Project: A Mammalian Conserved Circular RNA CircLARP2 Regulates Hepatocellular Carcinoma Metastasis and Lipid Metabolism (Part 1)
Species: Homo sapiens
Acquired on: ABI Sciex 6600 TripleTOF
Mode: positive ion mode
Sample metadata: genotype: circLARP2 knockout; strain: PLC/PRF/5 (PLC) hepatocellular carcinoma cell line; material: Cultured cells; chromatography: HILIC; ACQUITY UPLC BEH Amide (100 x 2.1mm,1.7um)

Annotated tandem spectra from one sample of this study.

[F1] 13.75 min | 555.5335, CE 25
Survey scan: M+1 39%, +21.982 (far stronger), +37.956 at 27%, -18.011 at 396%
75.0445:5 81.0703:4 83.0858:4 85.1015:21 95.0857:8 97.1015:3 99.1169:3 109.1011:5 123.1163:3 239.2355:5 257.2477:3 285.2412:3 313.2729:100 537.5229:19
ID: Assigned ions: 537.5229 C35H69O3+, 313.2729 C19H37O3+, 85.1015 C6H13+. The ion is C35H71O4+. Confidence 1.00.

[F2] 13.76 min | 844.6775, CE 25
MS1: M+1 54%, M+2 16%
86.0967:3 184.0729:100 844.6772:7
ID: Ion C48H95NO8P+, likely [M+H]+ of C48H94NO8P; structure open. Class: Glycerophospholipids. Confidence 1.00.

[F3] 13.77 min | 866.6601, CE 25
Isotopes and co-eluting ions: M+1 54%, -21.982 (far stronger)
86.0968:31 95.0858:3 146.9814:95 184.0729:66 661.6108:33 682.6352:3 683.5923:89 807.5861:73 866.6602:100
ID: [M+Na]+ of PC 40:1, C48H94NO8P. Another ion of the same compound would help confirm this. Confidence 0.93.

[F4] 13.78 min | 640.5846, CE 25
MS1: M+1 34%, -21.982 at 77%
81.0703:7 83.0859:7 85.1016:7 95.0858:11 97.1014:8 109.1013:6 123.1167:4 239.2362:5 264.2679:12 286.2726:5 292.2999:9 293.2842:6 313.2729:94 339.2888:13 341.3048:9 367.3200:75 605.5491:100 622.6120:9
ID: Fragments: 605.5491 C39H73O4+, 367.3200 C23H43O3+, 339.2888 C21H39O3+. diacylglycerol; DG 16:0_20:1; C39H74O5; [M+NH4]+. Double-bond positions are not determined.

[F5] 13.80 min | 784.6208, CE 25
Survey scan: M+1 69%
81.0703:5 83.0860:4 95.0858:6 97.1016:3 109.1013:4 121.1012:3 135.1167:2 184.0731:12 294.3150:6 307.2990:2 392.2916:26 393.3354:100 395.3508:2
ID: Fragment formulas: 393.3354 C25H45O3+, 392.2916 C20H43NO4P+, 294.3150 C20H40N+, 184.0731 C5H15NO4P+, 95.0858 C7H11+, 81.0703 C6H9+. The ion is C45H87NO7P+. Class: Glycerophospholipids. Confidence 1.00.

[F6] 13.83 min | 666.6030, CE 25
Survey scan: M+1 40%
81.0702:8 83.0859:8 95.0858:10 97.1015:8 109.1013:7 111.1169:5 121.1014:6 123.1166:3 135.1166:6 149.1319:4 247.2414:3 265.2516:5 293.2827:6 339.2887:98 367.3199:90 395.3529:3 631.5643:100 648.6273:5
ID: [M+NH4]+ of DG 18:1_20:1, C41H76O5 (rule-based lipid annotation). Double-bond positions are not determined.

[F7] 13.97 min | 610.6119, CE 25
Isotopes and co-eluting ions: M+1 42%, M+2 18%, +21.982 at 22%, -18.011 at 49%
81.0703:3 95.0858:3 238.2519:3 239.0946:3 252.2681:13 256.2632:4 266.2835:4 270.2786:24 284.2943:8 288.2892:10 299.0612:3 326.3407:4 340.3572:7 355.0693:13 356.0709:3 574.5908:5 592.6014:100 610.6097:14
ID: Peaks explained: 592.6014 C39H78NO2+, 270.2786 C17H36NO+. Ion C39H80NO3+, likely [M+H]+ of C39H79NO3; structure open. Confidence 0.96.

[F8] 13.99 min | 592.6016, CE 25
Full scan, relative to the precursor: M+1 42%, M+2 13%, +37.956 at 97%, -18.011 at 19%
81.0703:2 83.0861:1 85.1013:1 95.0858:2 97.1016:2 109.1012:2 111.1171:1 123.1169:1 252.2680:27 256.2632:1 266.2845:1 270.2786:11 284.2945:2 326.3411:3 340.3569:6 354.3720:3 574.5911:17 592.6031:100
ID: The ion is C39H78NO2+. Confidence 0.99.

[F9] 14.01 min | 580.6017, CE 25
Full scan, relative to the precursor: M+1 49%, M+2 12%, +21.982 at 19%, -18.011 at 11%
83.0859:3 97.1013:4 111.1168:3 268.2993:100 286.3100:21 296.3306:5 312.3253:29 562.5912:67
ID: Fragments: 562.5912 C38H76NO+, 268.2993 C18H38N+. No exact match. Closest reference: Cer 38:0;O2 ([M+H]+ 596.5976), shifted by -15.9949 (-O). That gives C38H77NO2 ([M+H]+). Probably one oxygen fewer (a deoxy form); the site is not known. The scaffold is a hypothesis.

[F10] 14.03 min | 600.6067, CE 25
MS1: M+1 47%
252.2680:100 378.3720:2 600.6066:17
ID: Formula only (level 4): ion C41H78NO+; adduct uncertain.

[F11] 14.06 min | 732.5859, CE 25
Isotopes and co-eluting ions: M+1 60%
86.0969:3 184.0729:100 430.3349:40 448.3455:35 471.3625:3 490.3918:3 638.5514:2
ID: ether phosphatidylcholine; PC O-33:1; C41H82NO7P; [M+H]+.

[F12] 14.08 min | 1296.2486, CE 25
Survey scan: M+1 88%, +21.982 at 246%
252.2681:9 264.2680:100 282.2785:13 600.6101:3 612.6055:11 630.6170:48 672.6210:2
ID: The ion is C84H163N2O6+. Class: Sphingolipids. Confidence 0.90.

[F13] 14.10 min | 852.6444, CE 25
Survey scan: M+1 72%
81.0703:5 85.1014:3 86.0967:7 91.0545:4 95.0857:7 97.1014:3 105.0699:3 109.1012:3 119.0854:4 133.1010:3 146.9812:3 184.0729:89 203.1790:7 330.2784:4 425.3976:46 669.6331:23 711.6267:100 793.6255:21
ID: The ion is C49H91NO8P+. Class: Glycerophospholipids. Confidence 0.99.

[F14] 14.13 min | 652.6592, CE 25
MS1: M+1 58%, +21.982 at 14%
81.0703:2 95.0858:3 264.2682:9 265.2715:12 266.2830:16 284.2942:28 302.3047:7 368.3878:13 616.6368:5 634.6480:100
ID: Ion C42H86NO3+, likely [M+H]+ of C42H85NO3; structure open. Confidence 0.97.

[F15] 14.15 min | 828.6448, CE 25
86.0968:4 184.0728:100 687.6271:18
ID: Main product ions: 687.6271 C45H83O4+, 184.0728 C5H15NO4P+. The ion is C47H91NO8P+. Class: Glycerophospholipids. Confidence 0.98.

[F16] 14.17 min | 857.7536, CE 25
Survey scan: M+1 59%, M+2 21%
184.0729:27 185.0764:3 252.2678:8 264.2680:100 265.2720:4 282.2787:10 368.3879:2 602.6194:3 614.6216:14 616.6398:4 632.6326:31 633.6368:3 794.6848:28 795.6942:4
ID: [M+NH4]+ of HexCer 44:1;O2, C50H97NO8. Confidence 0.97.

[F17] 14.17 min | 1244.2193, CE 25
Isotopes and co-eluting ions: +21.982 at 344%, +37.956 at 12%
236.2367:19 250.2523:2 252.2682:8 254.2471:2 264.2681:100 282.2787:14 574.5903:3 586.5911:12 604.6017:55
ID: The ion is C80H159N2O6+. Class: Sphingolipids. Confidence 0.97.

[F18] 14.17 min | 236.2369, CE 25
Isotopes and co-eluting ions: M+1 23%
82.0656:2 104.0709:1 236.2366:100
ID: The ion is C16H30N+. Confidence 0.97.

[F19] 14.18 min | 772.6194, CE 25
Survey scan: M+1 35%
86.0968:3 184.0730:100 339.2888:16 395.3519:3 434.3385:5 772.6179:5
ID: Lipid: PC O-36:2 (C44H86NO7P, [M+H]+). Only the total of carbons and double bonds is known.

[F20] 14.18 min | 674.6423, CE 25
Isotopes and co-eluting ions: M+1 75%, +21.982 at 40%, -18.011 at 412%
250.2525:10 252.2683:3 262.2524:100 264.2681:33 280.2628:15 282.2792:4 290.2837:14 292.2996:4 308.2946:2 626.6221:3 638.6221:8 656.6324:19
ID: Lipid: Cer 44:3;O2 (C44H83NO3, [M+H]+). Only the total of carbons and double bonds is known.

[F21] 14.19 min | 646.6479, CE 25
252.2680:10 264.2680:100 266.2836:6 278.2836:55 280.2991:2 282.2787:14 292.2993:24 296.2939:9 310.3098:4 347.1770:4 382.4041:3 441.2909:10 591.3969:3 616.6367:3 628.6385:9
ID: Fragment formulas: 292.2993 C20H38N+, 282.2787 C18H36NO+, 278.2836 C19H36N+, 264.2680 C18H34N+. Ion C43H84NO2+, likely [M+H-H2O]+ of C43H85NO3; structure open. Confidence 0.98.

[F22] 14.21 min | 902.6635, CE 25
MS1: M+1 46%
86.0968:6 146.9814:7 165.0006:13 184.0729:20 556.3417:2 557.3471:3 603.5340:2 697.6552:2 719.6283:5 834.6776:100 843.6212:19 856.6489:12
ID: Unknown.

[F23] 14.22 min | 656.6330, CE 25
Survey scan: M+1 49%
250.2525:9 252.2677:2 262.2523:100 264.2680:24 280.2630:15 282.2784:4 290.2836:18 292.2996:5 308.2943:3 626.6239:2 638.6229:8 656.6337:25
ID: The ion is C44H82NO2+. Confidence 0.98.

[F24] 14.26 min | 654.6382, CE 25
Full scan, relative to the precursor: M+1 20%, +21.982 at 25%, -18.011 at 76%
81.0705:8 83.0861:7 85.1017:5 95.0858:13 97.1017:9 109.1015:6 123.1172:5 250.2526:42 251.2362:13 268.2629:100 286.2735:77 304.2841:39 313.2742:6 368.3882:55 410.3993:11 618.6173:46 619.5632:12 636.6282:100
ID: Fragments: 636.6282 C41H82NO3+, 286.2735 C17H36NO2+, 268.2629 C17H34NO+. Ion C41H84NO4+, likely [M+H]+ of C41H83NO4; structure open. Confidence 0.99.

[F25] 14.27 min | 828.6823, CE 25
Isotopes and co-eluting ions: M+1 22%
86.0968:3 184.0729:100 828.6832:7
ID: Ion C48H95NO7P+, likely [M+H]+ of C48H94NO7P; structure open. Confidence 1.00.

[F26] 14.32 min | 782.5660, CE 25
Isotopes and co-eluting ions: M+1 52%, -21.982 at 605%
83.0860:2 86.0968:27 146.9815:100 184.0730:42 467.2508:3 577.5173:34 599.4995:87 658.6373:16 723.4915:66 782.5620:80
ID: Fragments: 599.4995 C37H68NaO4+, 577.5173 C35H70NaO4+, 146.9815 C2H5NaO4P+, 86.0968 C5H12N+. PC 34:1, C42H82NO8P, [M+Na]+ (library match). Sum composition; the individual chains are not resolved.

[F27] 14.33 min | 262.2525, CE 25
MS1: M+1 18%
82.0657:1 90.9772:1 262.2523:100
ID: The ion is C18H32N+. Confidence 0.94.

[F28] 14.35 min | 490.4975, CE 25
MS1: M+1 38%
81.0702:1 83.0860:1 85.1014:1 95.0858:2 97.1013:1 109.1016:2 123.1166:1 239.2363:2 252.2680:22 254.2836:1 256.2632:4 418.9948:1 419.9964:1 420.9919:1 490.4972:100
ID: The ion is best explained as C33H64NO+.

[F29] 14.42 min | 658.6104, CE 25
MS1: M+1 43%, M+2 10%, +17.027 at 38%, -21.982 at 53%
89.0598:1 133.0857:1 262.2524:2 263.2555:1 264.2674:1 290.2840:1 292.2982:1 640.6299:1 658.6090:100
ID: [M+Na]+ of Cer 41:1;O2, C41H81NO3. Another ion of the same compound would help confirm this. Confidence 0.92.
